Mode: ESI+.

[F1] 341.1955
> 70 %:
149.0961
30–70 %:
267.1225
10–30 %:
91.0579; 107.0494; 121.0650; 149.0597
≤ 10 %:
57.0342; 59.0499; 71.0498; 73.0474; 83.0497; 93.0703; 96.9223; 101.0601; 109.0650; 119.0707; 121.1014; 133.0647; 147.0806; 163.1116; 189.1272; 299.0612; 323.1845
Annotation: Best ion formula, uncertain: C18H29O6+. Estimated probability 0.83. Eluted at 10.7 min.
Peaks: 59.0499 C3H7O+; 101.0601 C5H9O2+; 107.0494 C7H7O+; 121.0650 C8H9O+; 149.0597 C9H9O2+; 149.0961 C10H13O+; 163.1116 C11H15O+; 267.1225 C14H19O5+

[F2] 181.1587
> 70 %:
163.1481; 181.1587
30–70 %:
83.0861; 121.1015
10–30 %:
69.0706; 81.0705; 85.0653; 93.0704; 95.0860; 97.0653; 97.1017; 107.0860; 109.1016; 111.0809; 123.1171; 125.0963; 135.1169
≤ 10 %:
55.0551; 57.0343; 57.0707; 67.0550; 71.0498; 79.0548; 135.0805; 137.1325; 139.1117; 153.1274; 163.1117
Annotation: The ion is C12H21O+. Estimated probability 1.00. Eluted at 10.3 min.
Peaks: 55.0551 C4H7+; 57.0343 C3H5O+; 57.0707 C4H9+; 67.0550 C5H7+; 69.0706 C5H9+; 71.0498 C4H7O+; 79.0548 C6H7+; 81.0705 C6H9+; 83.0861 C6H11+; 85.0653 C5H9O+; 93.0704 C7H9+; 95.0860 C7H11+; 97.0653 C6H9O+; 97.1017 C7H13+; 107.0860 C8H11+; 109.1016 C8H13+; 111.0809 C7H11O+; 121.1015 C9H13+; 123.1171 C9H15+; 125.0963 C8H13O+; 135.1169 C10H15+; 137.1325 C10H17+; 139.1117 C9H15O+; 153.1274 C10H17O+; 163.1481 C12H19+; 181.1587 C12H21O+ (precursor)

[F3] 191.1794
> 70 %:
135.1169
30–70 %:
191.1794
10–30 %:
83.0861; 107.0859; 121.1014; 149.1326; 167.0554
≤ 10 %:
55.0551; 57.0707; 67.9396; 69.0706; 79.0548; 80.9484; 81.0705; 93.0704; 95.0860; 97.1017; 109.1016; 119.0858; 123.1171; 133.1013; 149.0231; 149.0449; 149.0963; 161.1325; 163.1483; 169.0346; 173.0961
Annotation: The ion is C14H23+. Estimated probability 1.00. Eluted at 10.8 min.
Peaks: 69.0706 C5H9+; 83.0861 C6H11+; 93.0704 C7H9+; 95.0860 C7H11+; 97.1017 C7H13+; 107.0859 C8H11+; 109.1016 C8H13+; 121.1014 C9H13+; 135.1169 C10H15+; 149.1326 C11H17+; 191.1794 C14H23+ (precursor)
Ranked candidates for C14H24O [M+H-H2O]+: CC(C)=CC1(O)C2(C)CCC(C2)C1(C)C (4%); 2-methyl-4-(2,6,6-trimethylcyclohexen-1-yl)but-3-en-2-ol, CC1=C(C=CC(C)(C)O)C(C)(C)CCC1 (4%); 1,2,3,3,5,6-hexamethylbicyclo[2.2.2]oct-5-en-2-ol, CC1=C(C)C2(C)CCC1C(C)(C)C2(C)O (3%); not listed (89%)

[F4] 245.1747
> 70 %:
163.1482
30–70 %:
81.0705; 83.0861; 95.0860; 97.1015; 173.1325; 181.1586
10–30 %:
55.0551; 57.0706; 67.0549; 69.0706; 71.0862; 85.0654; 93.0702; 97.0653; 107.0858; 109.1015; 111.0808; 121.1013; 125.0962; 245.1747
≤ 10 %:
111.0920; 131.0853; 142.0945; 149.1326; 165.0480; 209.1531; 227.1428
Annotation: Putatively Brassylic acid (C13H24O4, [M+H]+): OC(=O)CCCCCCCCCCCC(=O)O Chain isomers are possible. Eluted at 10.3 min.
Peaks: 55.0551 C4H7+; 57.0706 C4H9+; 67.0549 C5H7+; 69.0706 C5H9+; 71.0862 C5H11+; 81.0705 C6H9+; 83.0861 C6H11+; 85.0654 C5H9O+; 93.0702 C7H9+; 95.0860 C7H11+; 97.0653 C6H9O+; 97.1015 C7H13+; 107.0858 C8H11+; 109.1015 C8H13+; 111.0808 C7H11O+; 121.1013 C9H13+; 125.0962 C8H13O+; 131.0853 C10H11+; 149.1326 C11H17+; 163.1482 C12H19+; 173.1325 C13H17+; 181.1586 C12H21O+; 245.1747 C13H25O4+ (precursor)

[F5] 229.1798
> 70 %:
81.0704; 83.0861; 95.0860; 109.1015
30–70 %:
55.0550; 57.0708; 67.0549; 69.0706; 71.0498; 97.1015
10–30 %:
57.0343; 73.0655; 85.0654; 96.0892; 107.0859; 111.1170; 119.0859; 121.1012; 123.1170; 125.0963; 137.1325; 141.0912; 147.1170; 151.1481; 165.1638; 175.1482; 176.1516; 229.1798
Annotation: Level 3: related to the [M+H-H2O]+ ion of Dodecanedioic acid, O=C(O)CCCCCCCCCCC(=O)O, with +CH4 (+16.0313 Da). Ion formula C13H25O3+. The formula is firmer than the structure. Eluted at 10.3 min.
Peaks: 55.0550 C4H7+; 57.0343 C3H5O+; 57.0708 C4H9+; 67.0549 C5H7+; 69.0706 C5H9+; 71.0498 C4H7O+; 73.0655 C4H9O+; 81.0704 C6H9+; 83.0861 C6H11+; 85.0654 C5H9O+; 95.0860 C7H11+; 97.1015 C7H13+; 107.0859 C8H11+; 109.1015 C8H13+; 111.1170 C8H15+; 121.1012 C9H13+; 123.1170 C9H15+; 125.0963 C8H13O+; 137.1325 C10H17+; 147.1170 C11H15+; 151.1481 C11H19+; 165.1638 C12H21+; 175.1482 C13H19+; 229.1798 C13H25O3+ (precursor)

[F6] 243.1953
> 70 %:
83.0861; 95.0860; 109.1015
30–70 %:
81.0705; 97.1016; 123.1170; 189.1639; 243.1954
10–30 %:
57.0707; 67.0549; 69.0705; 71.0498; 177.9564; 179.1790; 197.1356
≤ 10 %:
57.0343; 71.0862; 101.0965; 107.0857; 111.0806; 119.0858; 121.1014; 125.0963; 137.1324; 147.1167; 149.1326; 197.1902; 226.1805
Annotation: Likely formula C14H26O3 ([M+H]+, ion C14H27O3+). Estimated probability 0.90. Eluted at 10.5 min.
Peaks: 57.0343 C3H5O+; 57.0707 C4H9+; 67.0549 C5H7+; 69.0705 C5H9+; 71.0498 C4H7O+; 71.0862 C5H11+; 81.0705 C6H9+; 83.0861 C6H11+; 95.0860 C7H11+; 97.1016 C7H13+; 101.0965 C6H13O+; 107.0857 C8H11+; 109.1015 C8H13+; 111.0806 C7H11O+; 119.0858 C9H11+; 121.1014 C9H13+; 123.1170 C9H15+; 125.0963 C8H13O+; 137.1324 C10H17+; 147.1167 C11H15+; 149.1326 C11H17+; 179.1790 C13H23+; 189.1639 C14H21+; 197.1902 C13H25O+; 243.1954 C14H27O3+ (precursor)
Ranked candidates for C14H26O3 [M+H]+: 13-keto myristic acid, CC(=O)CCCCCCCCCCCC(=O)O (12%); not listed (88%)

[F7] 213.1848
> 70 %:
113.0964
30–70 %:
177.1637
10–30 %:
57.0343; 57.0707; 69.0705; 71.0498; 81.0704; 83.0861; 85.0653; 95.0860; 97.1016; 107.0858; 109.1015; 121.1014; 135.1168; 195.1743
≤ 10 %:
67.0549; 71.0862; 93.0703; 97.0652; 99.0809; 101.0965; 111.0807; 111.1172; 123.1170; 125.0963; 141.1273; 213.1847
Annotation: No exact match. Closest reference: 12-Hydroxy lauric acid, O=C(O)CCCCCCCCCCCO ([M+H-H2O]+ 199.1693), shifted by +14.0157 (+CH2). That gives C13H25O2+. Likely change: one more CH2 (methylated form or homolog). The scaffold is a hypothesis. Eluted at 10.7 min.
Peaks: 57.0343 C3H5O+; 57.0707 C4H9+; 67.0549 C5H7+; 69.0705 C5H9+; 71.0498 C4H7O+; 71.0862 C5H11+; 81.0704 C6H9+; 83.0861 C6H11+; 85.0653 C5H9O+; 93.0703 C7H9+; 95.0860 C7H11+; 97.0652 C6H9O+; 97.1016 C7H13+; 99.0809 C6H11O+; 107.0858 C8H11+; 109.1015 C8H13+; 111.0807 C7H11O+; 111.1172 C8H15+; 113.0964 C7H13O+; 123.1170 C9H15+; 125.0963 C8H13O+; 135.1168 C10H15+; 141.1273 C9H17O+; 177.1637 C13H21+; 195.1743 C13H23O+; 213.1847 C13H25O2+ (precursor)

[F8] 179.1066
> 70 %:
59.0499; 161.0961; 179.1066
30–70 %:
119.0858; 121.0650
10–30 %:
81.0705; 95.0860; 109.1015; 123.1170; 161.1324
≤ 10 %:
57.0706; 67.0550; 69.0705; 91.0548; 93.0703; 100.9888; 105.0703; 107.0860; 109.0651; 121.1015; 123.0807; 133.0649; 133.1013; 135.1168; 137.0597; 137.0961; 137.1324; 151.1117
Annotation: The ion is C11H15O2+. Estimated probability 1.00. Eluted at 10.4 min.
Peaks: 59.0499 C3H7O+; 81.0705 C6H9+; 91.0548 C7H7+; 95.0860 C7H11+; 105.0703 C8H9+; 109.1015 C8H13+; 119.0858 C9H11+; 121.0650 C8H9O+; 121.1015 C9H13+; 123.1170 C9H15+; 133.0649 C9H9O+; 133.1013 C10H13+; 135.1168 C10H15+; 137.0961 C9H13O+; 161.0961 C11H13O+; 179.1066 C11H15O2+ (precursor)

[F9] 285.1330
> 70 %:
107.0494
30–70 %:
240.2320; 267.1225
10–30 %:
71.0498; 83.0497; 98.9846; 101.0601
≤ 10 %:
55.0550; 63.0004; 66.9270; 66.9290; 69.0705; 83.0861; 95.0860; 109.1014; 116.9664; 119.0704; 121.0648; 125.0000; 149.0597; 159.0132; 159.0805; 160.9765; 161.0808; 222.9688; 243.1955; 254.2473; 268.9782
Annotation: Likely formula C14H20O6 ([M+H]+, ion C14H21O6+). Likely class: Fatty Acyls. Estimated probability 0.95. Eluted at 10.6 min.
Peaks: 71.0498 C4H7O+; 83.0497 C5H7O+; 101.0601 C5H9O2+; 107.0494 C7H7O+; 119.0704 C5H11O3+; 149.0597 C9H9O2+; 159.0805 C11H11O+; 161.0808 C7H13O4+
Ranked candidates for C14H20O6 [M+H]+: O=C(CCc1ccc(O)cc1)OCC(CO)(CO)CO (in silico) (18%); not listed (82%)

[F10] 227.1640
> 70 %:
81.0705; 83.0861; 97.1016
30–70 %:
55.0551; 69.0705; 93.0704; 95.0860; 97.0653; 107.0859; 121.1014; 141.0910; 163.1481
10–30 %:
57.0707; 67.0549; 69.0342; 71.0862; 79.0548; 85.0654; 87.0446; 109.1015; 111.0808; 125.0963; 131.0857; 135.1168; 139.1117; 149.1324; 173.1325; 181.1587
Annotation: The ion is C13H23O3+. Estimated probability 1.00. Eluted at 10.3 min.
Peaks: 55.0551 C4H7+; 57.0707 C4H9+; 67.0549 C5H7+; 69.0342 C4H5O+; 69.0705 C5H9+; 71.0862 C5H11+; 79.0548 C6H7+; 81.0705 C6H9+; 83.0861 C6H11+; 85.0654 C5H9O+; 87.0446 C4H7O2+; 93.0704 C7H9+; 95.0860 C7H11+; 97.0653 C6H9O+; 97.1016 C7H13+; 107.0859 C8H11+; 109.1015 C8H13+; 111.0808 C7H11O+; 121.1014 C9H13+; 125.0963 C8H13O+; 131.0857 C10H11+; 135.1168 C10H15+; 139.1117 C9H15O+; 141.0910 C8H13O2+; 149.1324 C11H17+; 163.1481 C12H19+; 173.1325 C13H17+; 181.1587 C12H21O+

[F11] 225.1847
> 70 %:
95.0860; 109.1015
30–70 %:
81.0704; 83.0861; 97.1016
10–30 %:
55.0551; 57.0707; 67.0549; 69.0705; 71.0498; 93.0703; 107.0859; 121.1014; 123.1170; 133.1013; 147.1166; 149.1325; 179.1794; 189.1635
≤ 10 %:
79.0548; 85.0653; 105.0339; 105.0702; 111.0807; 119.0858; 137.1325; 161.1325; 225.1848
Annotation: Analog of FA 16:1; mass difference -30.0470, -C2H6. That gives C14H24O2 ([M+H]+). The link is tentative. Eluted at 10.5 min.
Peaks: 55.0551 C4H7+; 57.0707 C4H9+; 67.0549 C5H7+; 69.0705 C5H9+; 71.0498 C4H7O+; 79.0548 C6H7+; 81.0704 C6H9+; 83.0861 C6H11+; 85.0653 C5H9O+; 93.0703 C7H9+; 95.0860 C7H11+; 97.1016 C7H13+; 105.0702 C8H9+; 107.0859 C8H11+; 109.1015 C8H13+; 111.0807 C7H11O+; 119.0858 C9H11+; 121.1014 C9H13+; 123.1170 C9H15+; 137.1325 C10H17+; 147.1166 C11H15+; 149.1325 C11H17+; 225.1848 C14H25O2+ (precursor)

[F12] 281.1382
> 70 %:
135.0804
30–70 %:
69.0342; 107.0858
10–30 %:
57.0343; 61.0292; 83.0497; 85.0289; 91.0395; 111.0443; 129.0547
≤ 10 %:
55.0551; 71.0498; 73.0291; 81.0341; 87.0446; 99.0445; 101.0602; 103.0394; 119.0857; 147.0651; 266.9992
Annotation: The ion is C15H21O5+. Estimated probability 1.00. Eluted at 10.5 min.
Peaks: 57.0343 C3H5O+; 61.0292 C2H5O2+; 69.0342 C4H5O+; 81.0341 C5H5O+; 83.0497 C5H7O+; 85.0289 C4H5O2+; 91.0395 C3H7O3+; 99.0445 C5H7O2+; 107.0858 C8H11+; 111.0443 C6H7O2+; 119.0857 C9H11+; 129.0547 C6H9O3+; 135.0804 C9H11O+; 147.0651 C6H11O4+
Ranked candidates for C15H22O6 [M+H-H2O]+: Cc1ccc(C2OC(CO)C(O)C(C(O)CO)O2)cc1C (27%); Cc1ccc(C2OCC(O)C(C(O)C(O)CO)O2)cc1C (9%); Cc1ccc(C2OCC(O)C(C(O)C(O)CO)O2)c(C)c1 (7%); not listed (57%)

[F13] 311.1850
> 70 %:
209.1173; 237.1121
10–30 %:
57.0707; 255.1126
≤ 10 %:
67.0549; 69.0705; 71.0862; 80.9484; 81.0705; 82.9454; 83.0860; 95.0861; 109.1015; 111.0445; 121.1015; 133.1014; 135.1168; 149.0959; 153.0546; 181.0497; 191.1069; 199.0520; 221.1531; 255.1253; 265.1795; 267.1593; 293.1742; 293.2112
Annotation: The ion is C17H27O5+. Estimated probability 0.99. Eluted at 10.5 min.
Peaks: 57.0707 C4H9+; 181.0497 C9H9O4+; 209.1173 C12H17O3+; 237.1121 C13H17O4+

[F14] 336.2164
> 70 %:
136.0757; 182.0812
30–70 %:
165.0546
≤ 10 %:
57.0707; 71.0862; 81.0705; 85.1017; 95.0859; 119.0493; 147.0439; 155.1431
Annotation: C19H29NO4, seen as [M+H]+. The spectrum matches C10:0 N-Acyl Tyrosine, CCCCCCCCCC(=O)NC(Cc1ccc(O)cc1)C(=O)O (MSI level 2). Eluted at 10.6 min.
Peaks: 57.0707 C4H9+; 71.0862 C5H11+; 81.0705 C6H9+; 85.1017 C6H13+; 95.0859 C7H11+; 119.0493 C8H7O+; 136.0757 C8H10NO+ tyrosine immonium; 147.0439 C9H7O2+; 155.1431 C10H19O+; 165.0546 C9H9O3+; 182.0812 C9H12NO3+

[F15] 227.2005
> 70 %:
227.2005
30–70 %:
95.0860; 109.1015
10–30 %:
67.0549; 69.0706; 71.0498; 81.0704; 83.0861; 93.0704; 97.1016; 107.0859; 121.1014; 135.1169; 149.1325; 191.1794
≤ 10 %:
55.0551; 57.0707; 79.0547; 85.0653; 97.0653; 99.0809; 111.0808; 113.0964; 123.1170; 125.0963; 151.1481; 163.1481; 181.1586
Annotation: Likely formula C14H26O2 ([M+H]+, ion C14H27O2+). Estimated probability 0.88. Eluted at 10.3 min.
Peaks: 55.0551 C4H7+; 57.0707 C4H9+; 67.0549 C5H7+; 69.0706 C5H9+; 71.0498 C4H7O+; 79.0547 C6H7+; 81.0704 C6H9+; 83.0861 C6H11+; 85.0653 C5H9O+; 93.0704 C7H9+; 95.0860 C7H11+; 97.0653 C6H9O+; 97.1016 C7H13+; 99.0809 C6H11O+; 107.0859 C8H11+; 109.1015 C8H13+; 111.0808 C7H11O+; 113.0964 C7H13O+; 121.1014 C9H13+; 123.1170 C9H15+; 125.0963 C8H13O+; 149.1325 C11H17+; 151.1481 C11H19+; 163.1481 C12H19+; 181.1586 C12H21O+; 191.1794 C14H23+; 227.2005 C14H27O2+ (precursor)
Ranked candidates for C14H26O2 [M+H]+: oxacyclopentadecan-8-one, O=C1CCCCCCCOCCCCCC1 (6%); 14-hydroxytetradec-9-en-2-one, CC(=O)CCCCCCC=CCCCCO (5%); tetradeca-5,9-diene-1,14-diol, OCCCCC=CCCC=CCCCCO (4%); not listed (85%)

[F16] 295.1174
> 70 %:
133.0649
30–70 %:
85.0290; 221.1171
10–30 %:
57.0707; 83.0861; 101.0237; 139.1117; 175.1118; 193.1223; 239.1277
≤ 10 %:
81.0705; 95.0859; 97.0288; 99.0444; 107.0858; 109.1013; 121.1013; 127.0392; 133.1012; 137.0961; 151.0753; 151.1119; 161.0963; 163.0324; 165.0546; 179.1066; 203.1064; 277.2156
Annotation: The ion is C15H19O6+. Estimated probability 0.99. Eluted at 10.5 min.
Peaks: 57.0707 C4H9+; 81.0705 C6H9+; 83.0861 C6H11+; 85.0290 C4H5O2+; 95.0859 C7H11+; 97.0288 C5H5O2+; 99.0444 C5H7O2+; 101.0237 C4H5O3+; 107.0858 C8H11+; 121.1013 C9H13+; 127.0392 C6H7O3+; 133.0649 C9H9O+; 139.1117 C9H15O+; 151.0753 C9H11O2+; 161.0963 C11H13O+; 165.0546 C9H9O3+; 175.1118 C12H15O+; 179.1066 C11H15O2+; 193.1223 C12H17O2+; 203.1064 C13H15O2+; 221.1171 C13H17O3+; 239.1277 C13H19O4+

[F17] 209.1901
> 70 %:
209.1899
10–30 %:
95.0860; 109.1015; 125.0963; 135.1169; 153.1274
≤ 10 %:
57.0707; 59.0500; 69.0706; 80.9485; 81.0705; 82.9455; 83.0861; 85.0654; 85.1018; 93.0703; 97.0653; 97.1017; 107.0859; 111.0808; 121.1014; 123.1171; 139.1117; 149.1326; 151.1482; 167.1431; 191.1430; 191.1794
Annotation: The ion is C14H25O+. Estimated probability 1.00. Eluted at 10.8 min.
Peaks: 57.0707 C4H9+; 59.0500 C3H7O+; 69.0706 C5H9+; 81.0705 C6H9+; 83.0861 C6H11+; 85.0654 C5H9O+; 85.1018 C6H13+; 93.0703 C7H9+; 95.0860 C7H11+; 97.0653 C6H9O+; 97.1017 C7H13+; 107.0859 C8H11+; 109.1015 C8H13+; 111.0808 C7H11O+; 121.1014 C9H13+; 123.1171 C9H15+; 125.0963 C8H13O+; 135.1169 C10H15+; 139.1117 C9H15O+; 149.1326 C11H17+; 151.1482 C11H19+; 153.1274 C10H17O+; 167.1431 C11H19O+; 191.1794 C14H23+; 209.1899 C14H25O+ (precursor)

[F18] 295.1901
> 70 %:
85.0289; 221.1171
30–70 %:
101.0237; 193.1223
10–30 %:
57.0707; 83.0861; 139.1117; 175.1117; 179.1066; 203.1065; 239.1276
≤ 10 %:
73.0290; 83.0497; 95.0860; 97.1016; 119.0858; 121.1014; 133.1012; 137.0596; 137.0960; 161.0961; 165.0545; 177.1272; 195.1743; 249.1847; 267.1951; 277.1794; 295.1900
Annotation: Likely formula C17H26O4 ([M+H]+, ion C17H27O4+). Estimated probability 0.88. Eluted at 10.4 min.
Peaks: 57.0707 C4H9+; 83.0861 C6H11+; 85.0289 C4H5O2+; 101.0237 C4H5O3+; 121.1014 C9H13+; 133.1012 C10H13+; 139.1117 C9H15O+; 161.0961 C11H13O+; 165.0545 C9H9O3+; 175.1117 C12H15O+; 179.1066 C11H15O2+; 193.1223 C12H17O2+; 195.1743 C13H23O+; 221.1171 C13H17O3+; 239.1276 C13H19O4+; 249.1847 C16H25O2+; 295.1900 C17H27O4+ (precursor)

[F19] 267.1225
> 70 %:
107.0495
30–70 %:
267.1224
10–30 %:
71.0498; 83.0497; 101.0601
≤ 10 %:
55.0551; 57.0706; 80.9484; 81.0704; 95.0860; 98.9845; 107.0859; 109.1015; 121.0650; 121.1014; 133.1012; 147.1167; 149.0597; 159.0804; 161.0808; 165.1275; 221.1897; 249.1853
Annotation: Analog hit: Phomopsolid B | CC=C(C)C(=O)OC1C=CC(=O)OC1C=CC(O)C(C)O | [M+H-H2O]+ | delta -12.0000 | -C. Ion formula C14H19O5+. The scaffold is a hypothesis. Eluted at 10.6 min.
Peaks: 55.0551 C4H7+; 71.0498 C4H7O+; 83.0497 C5H7O+; 101.0601 C5H9O2+; 107.0495 C7H7O+; 121.0650 C8H9O+; 149.0597 C9H9O2+; 267.1224 C14H19O5+ (precursor)

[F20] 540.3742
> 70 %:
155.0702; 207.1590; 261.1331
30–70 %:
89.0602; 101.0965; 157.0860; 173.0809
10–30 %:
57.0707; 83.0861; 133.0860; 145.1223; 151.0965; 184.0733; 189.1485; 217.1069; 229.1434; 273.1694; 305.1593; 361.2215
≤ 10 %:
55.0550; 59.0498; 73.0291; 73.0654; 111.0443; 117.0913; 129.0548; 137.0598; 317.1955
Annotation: Likely formula C26H50O10 ([M+NH4]+, ion C26H54NO10+). Estimated probability 1.00. Eluted at 10.4 min.
Peaks: 55.0550 C4H7+; 57.0707 C4H9+; 83.0861 C6H11+; 89.0602 C4H9O2+; 101.0965 C6H13O+; 111.0443 C6H7O2+; 117.0913 C6H13O2+; 133.0860 C6H13O3+; 145.1223 C8H17O2+; 151.0965 C6H15O4+; 155.0702 C8H11O3+; 157.0860 C8H13O3+; 173.0809 C8H13O4+; 184.0733 C9H12O4+•; 189.1485 C10H21O3+; 207.1590 C10H23O4+; 217.1069 C10H17O5+; 229.1434 C12H21O4+; 261.1331 C12H21O6+; 273.1694 C14H25O5+
Ranked candidates for C26H50O10 [M+NH4]+: bis[2-[2-(2-butoxyethoxy)ethoxy]ethyl] hexanedioate, CCCCOCCOCCOCCOC(=O)CCCCC(=O)OCCOCCOCCOCCCC (47%); not listed (53%)

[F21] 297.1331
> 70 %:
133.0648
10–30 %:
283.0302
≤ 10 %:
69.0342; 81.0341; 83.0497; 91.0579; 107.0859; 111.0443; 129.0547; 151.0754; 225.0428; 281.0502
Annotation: Likely formula C15H20O6 ([M+H]+, ion C15H21O6+). Estimated probability 0.93. Eluted at 10.3 min.
Peaks: 133.0648 C9H9O+

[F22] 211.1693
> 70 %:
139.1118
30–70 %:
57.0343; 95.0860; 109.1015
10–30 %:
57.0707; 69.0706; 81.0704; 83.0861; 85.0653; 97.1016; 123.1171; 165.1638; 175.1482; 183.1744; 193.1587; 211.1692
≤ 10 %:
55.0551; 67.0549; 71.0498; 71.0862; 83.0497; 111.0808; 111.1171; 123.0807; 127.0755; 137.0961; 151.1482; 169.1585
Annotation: The ion is C13H23O2+. Estimated probability 1.00. Eluted at 10.8 min.
Peaks: 55.0551 C4H7+; 57.0343 C3H5O+; 57.0707 C4H9+; 67.0549 C5H7+; 69.0706 C5H9+; 71.0498 C4H7O+; 71.0862 C5H11+; 81.0704 C6H9+; 83.0497 C5H7O+; 83.0861 C6H11+; 85.0653 C5H9O+; 95.0860 C7H11+; 97.1016 C7H13+; 109.1015 C8H13+; 111.0808 C7H11O+; 111.1171 C8H15+; 123.0807 C8H11O+; 123.1171 C9H15+; 127.0755 C7H11O2+; 137.0961 C9H13O+; 139.1118 C9H15O+; 151.1482 C11H19+; 165.1638 C12H21+; 169.1585 C11H21O+; 175.1482 C13H19+; 183.1744 C12H23O+; 193.1587 C13H21O+; 211.1692 C13H23O2+ (precursor)

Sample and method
Source given for the study: Bathymodiolus antarcticus|1684310
Acquired on: Q Exactive
Preparation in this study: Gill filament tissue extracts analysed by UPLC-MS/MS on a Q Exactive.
Sample metadata: material: gill filament
Project: MetaboLights MTBLS746 - GNPS Spatial metabolomics of in situ, host-microbe interactions (UPLC-MS/MS assay)
MassIVE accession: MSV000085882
